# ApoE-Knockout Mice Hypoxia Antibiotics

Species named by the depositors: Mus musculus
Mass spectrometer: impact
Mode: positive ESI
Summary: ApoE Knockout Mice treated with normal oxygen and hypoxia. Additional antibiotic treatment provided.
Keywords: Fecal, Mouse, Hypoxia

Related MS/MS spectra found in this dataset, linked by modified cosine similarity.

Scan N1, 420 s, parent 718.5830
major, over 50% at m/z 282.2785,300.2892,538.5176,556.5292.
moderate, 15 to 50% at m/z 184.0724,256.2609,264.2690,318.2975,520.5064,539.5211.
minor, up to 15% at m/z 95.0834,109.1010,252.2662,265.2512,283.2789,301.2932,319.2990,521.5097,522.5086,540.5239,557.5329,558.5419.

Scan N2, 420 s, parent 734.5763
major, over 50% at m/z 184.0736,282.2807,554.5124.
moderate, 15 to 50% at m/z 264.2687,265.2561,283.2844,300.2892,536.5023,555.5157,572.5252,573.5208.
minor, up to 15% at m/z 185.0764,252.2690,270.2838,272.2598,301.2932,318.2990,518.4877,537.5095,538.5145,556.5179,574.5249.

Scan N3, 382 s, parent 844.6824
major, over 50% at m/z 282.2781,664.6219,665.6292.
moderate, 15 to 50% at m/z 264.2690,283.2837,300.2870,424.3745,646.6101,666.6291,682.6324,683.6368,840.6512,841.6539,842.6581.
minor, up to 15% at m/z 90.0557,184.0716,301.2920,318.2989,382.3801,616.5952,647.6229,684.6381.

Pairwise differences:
N2 vs N1: delta m/z 15.9933, +O
N3 vs N2: delta m/z 110.1061, +C8H14

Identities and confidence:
N2: Assigned ions: 554.5124 C34H68NO4+, 536.5023 C34H66NO3+, 300.2892 C18H38NO2+, 282.2807 C18H36NO+, 272.2598 C16H34NO2+, 264.2687 C18H34N+. [M+H]+ of C40H79NO10. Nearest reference: HexCer 34:0;O4; the fit is partial. Class: hexosylceramide.
N1: Fragment formulas: 538.5176 C34H68NO3+, 300.2892 C18H38NO2+, 282.2785 C18H36NO+. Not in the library, but it fragments like HexCer 34:0;O4 offset by -15.9949 = -O. (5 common, 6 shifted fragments) Formula C40H79NO9, [M+H]+. The link is tentative.
N3: Fragment formulas: 665.6292 C46H81O2+, 664.6219 C42H82NO4+, 282.2781 C18H36NO+, 264.2690 C18H34N+. C48H94NO10+; most likely C48H93NO10 as [M+H]+. No structure assigned. Likely class: Sphingolipids. (p = 0.95)
